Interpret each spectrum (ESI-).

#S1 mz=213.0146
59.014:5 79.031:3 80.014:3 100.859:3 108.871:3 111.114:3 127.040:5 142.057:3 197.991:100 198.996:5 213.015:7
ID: Ion C7H5N2O6-, likely [M-H]- of C7H6N2O6; structure open. It comes off at 11.5 min. CE 40.
Possible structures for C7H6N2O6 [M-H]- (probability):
  10% 2-Methoxy-4,6-dinitrophenol, COc1cc([N+](=O)[O-])cc([N+](=O)[O-])c1O
  6% 3,5-dinitroguaiacol, COc1c(O)cc([N+](=O)[O-])cc1[N+](=O)[O-]
  4% 2-methoxy-3,4-dinitrophenol, COc1c(O)ccc([N+](=O)[O-])c1[N+](=O)[O-]
  80% other

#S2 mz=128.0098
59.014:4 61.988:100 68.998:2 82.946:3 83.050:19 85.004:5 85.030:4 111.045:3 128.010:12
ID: The ion is C3H2N3O3-. It comes off at 11.5 min. CE 40.
Fragment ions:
  m/z 85.004 C2HN2O2- loss of HNCO
  m/z 128.010 C3H2N3O3- (precursor)

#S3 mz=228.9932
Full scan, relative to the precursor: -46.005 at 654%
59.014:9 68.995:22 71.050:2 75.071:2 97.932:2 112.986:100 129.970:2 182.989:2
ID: The ion is C4H3F6O4-. Likely class: Organooxygen compounds. It comes off at 11.8 min. CE 40.
Fragment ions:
  m/z 59.014 C2H3O2-
  m/z 68.995 CF3-
  m/z 112.986 C2F3O2-

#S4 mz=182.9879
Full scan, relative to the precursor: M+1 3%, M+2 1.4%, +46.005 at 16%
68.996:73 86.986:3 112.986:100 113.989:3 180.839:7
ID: The ion is C3HF6O2-. Likely class: Organooxygen compounds. It comes off at 11.5 min. CE 40.
Fragment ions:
  m/z 68.996 CF3-
  m/z 112.986 C2F3O2- loss of CHF3

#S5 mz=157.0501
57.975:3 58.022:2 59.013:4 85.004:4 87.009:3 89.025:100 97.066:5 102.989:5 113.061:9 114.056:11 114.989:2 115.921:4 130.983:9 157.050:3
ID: The ion is C7H9O4-. It comes off at 11.8 min. CE 40.
Fragment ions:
  m/z 89.025 C3H5O3- loss of C4H4O
  m/z 113.061 C6H9O2- loss of CO2
  m/z 157.050 C7H9O4- (precursor)

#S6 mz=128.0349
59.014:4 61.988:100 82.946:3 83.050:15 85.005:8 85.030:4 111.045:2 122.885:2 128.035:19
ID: The ion is C5H6NO3-. It comes off at 11.9 min. CE 40.

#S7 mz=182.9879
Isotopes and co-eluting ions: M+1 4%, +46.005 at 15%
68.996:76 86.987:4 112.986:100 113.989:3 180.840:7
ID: The ion is C3HF6O2-. Likely class: Organooxygen compounds. It comes off at 11.3 min. CE 40.
Fragment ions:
  m/z 68.996 CF3-
  m/z 112.986 C2F3O2- loss of CHF3

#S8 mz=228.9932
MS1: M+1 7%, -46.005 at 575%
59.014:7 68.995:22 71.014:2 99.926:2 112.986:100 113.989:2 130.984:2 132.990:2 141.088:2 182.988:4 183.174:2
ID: The ion is C4H3F6O4-. Likely class: Organooxygen compounds. It comes off at 11.5 min. CE 40.
Fragment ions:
  m/z 59.014 C2H3O2-
  m/z 68.995 CF3-
  m/z 112.986 C2F3O2-

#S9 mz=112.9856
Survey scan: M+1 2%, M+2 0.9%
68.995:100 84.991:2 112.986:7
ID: The ion is C2F3O2-. Likely class: Carboxylic acids and derivatives. May be an in-source fragment. It comes off at 11.6 min. CE 40.
Fragment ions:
  m/z 68.995 CF3- loss of CO2
  m/z 112.986 C2F3O2- (precursor)

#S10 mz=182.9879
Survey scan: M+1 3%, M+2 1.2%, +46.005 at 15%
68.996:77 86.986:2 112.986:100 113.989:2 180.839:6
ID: The ion is C3HF6O2-. Likely class: Organooxygen compounds. It comes off at 11.7 min. CE 40.
Fragment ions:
  m/z 68.996 CF3-
  m/z 112.986 C2F3O2- loss of CHF3

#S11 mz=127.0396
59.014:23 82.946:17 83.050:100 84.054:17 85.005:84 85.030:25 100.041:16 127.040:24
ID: The ion is C6H7O3-. It comes off at 11.5 min. CE 40.
Fragment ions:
  m/z 59.014 C2H3O2- loss of C4H4O
  m/z 83.050 C5H7O- loss of CO2
  m/z 85.030 C4H5O2- loss of C2H2O
  m/z 127.040 C6H7O3- (precursor)

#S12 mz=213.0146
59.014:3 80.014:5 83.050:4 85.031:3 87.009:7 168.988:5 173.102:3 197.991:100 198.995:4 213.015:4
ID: Ion C7H5N2O6-, likely [M-H]- of C7H6N2O6; structure open. It comes off at 11.6 min. CE 40.
Possible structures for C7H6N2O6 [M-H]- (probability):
  10% 2-Methoxy-4,6-dinitrophenol, COc1cc([N+](=O)[O-])cc([N+](=O)[O-])c1O
  6% 3,5-dinitroguaiacol, COc1c(O)cc([N+](=O)[O-])cc1[N+](=O)[O-]
  4% 2-methoxy-3,4-dinitrophenol, COc1c(O)ccc([N+](=O)[O-])c1[N+](=O)[O-]
  80% other
Fragment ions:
  m/z 80.014 C4H2NO-
  m/z 87.009 C3H3O3-
  m/z 213.015 C7H5N2O6- (precursor)

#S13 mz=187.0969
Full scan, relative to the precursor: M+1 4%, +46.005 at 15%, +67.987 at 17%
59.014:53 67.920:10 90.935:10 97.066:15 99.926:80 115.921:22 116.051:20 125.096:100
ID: The ion is C9H15O4-. It comes off at 11.9 min. CE 40.
Fragment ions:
  m/z 59.014 C2H3O2-
  m/z 97.066 C6H9O- loss of C3H6O3
  m/z 125.096 C8H13O- loss of CH2O3

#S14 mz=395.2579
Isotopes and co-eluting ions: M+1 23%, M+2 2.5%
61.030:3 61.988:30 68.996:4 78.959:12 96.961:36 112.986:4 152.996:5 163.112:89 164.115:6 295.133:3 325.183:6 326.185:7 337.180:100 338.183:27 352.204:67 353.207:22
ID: The ion is C26H35O3-. Likely class: Benzene and substituted derivatives. It comes off at 11.7 min. CE 40.
Fragment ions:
  m/z 163.112 C11H15O-
  m/z 337.180 C22H25O3- loss of C4H10
  m/z 352.204 C23H28O3-•

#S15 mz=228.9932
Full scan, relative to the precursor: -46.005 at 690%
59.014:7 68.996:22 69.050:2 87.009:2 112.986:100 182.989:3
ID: The ion is C4H3F6O4-. Likely class: Organooxygen compounds. It comes off at 11.7 min. CE 40.
Fragment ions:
  m/z 59.014 C2H3O2-
  m/z 68.996 CF3-
  m/z 112.986 C2F3O2-

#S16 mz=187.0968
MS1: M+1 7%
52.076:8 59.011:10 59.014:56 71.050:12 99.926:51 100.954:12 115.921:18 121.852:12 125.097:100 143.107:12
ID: The ion is C9H15O4-. It comes off at 11.6 min. CE 40.
Fragment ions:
  m/z 59.014 C2H3O2-
  m/z 71.050 C4H7O-
  m/z 125.097 C8H13O- loss of CH2O3
  m/z 143.107 C8H15O2- loss of CO2

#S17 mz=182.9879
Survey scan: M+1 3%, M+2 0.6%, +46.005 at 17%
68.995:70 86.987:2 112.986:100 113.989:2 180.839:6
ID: The ion is C3HF6O2-. Likely class: Organooxygen compounds. It comes off at 11.9 min. CE 40.
Fragment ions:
  m/z 68.995 CF3-
  m/z 112.986 C2F3O2- loss of CHF3

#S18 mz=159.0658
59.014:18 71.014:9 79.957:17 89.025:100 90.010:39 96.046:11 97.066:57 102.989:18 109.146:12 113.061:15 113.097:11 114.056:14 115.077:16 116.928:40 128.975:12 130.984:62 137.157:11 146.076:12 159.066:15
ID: The ion is C7H11O4-. It comes off at 11.6 min. CE 40.
Fragment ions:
  m/z 59.014 C2H3O2-
  m/z 71.014 C3H3O2- loss of C4H8O2
  m/z 89.025 C3H5O3- loss of C4H6O
  m/z 97.066 C6H9O- loss of CH2O3
  m/z 113.061 C6H9O2- loss of CH2O2
  m/z 115.077 C6H11O2- loss of CO2
  m/z 159.066 C7H11O4- (precursor)

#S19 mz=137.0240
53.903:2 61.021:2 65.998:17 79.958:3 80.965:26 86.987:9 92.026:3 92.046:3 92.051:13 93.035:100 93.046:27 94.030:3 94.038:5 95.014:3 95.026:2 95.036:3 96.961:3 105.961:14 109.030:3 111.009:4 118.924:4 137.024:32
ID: Ion C7H5O3-, likely [M-H]- of C7H6O3; structure open. It comes off at 11.4 min. CE 40.
Possible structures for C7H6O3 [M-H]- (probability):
  29% Salicylic acid, O=C(O)c1ccccc1O
  24% 3-hydroxybenzoic acid, O=C(O)c1cccc(O)c1
  20% 4-Hydroxybenzoic acid, O=C(O)c1ccc(O)cc1
  3% 2-cyclopenta-2,4-dien-1-ylidene-2-hydroxyacetic acid, O=C(O)C(O)=C1C=CC=C1
  24% other
Fragment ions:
  m/z 93.035 C6H5O- loss of CO2
  m/z 111.009 C5H3O3- loss of C2H2
  m/z 137.024 C7H5O3- (precursor)

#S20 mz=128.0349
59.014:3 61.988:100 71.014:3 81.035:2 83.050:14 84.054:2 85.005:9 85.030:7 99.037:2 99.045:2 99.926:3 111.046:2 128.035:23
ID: The ion is C5H6NO3-. It comes off at 11.4 min. CE 40.
Fragment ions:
  m/z 85.030 C4H5O2- loss of HNCO
  m/z 128.035 C5H6NO3- (precursor)

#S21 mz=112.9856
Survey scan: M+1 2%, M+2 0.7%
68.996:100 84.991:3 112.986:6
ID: The ion is C2F3O2-. Likely class: Carboxylic acids and derivatives. May be an in-source fragment. It comes off at 11.5 min. CE 40.
Fragment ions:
  m/z 68.996 CF3- loss of CO2
  m/z 112.986 C2F3O2- (precursor)

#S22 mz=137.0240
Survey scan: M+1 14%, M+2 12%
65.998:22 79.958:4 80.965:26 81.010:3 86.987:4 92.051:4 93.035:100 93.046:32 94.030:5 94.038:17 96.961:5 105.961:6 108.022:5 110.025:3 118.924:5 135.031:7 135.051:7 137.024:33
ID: Ion C7H5O3-, likely [M-H]- of C7H6O3; structure open. It comes off at 11.6 min. CE 40.
Possible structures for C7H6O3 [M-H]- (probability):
  29% Salicylic acid, O=C(O)c1ccccc1O
  24% 3-hydroxybenzoic acid, O=C(O)c1cccc(O)c1
  20% 4-Hydroxybenzoic acid, O=C(O)c1ccc(O)cc1
  3% 2-cyclopenta-2,4-dien-1-ylidene-2-hydroxyacetic acid, O=C(O)C(O)=C1C=CC=C1
  24% other
Fragment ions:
  m/z 93.035 C6H5O- loss of CO2
  m/z 137.024 C7H5O3- (precursor)

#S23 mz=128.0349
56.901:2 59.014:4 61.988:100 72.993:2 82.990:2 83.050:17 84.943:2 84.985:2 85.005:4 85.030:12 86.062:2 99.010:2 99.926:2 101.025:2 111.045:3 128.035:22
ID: The ion is C5H6NO3-. It comes off at 11.7 min. CE 40.
Fragment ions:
  m/z 59.014 C2H3O2- loss of C3H3NO
  m/z 85.030 C4H5O2- loss of HNCO
  m/z 128.035 C5H6NO3- (precursor)

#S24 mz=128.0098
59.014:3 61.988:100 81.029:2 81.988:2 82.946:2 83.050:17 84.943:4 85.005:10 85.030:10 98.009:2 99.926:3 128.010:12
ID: The ion is C3H2N3O3-. It comes off at 11.3 min. CE 40.
Fragment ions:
  m/z 85.005 C2HN2O2- loss of HNCO
  m/z 128.010 C3H2N3O3- (precursor)

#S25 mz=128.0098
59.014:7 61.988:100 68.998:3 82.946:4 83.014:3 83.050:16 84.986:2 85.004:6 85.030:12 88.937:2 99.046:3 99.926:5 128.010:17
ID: The ion is C3H2N3O3-. It comes off at 11.7 min. CE 40.
Fragment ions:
  m/z 85.004 C2HN2O2- loss of HNCO
  m/z 128.010 C3H2N3O3- (precursor)

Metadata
Source: Caenorhabditis elegans
Sample metadata: method: negative mode; fraction: 4-4.5 min; treatment: heat shock; fractionation: fraction 4-4.5 min
Dataset: Heatshock response of C. elegans using IROA (II)
Repository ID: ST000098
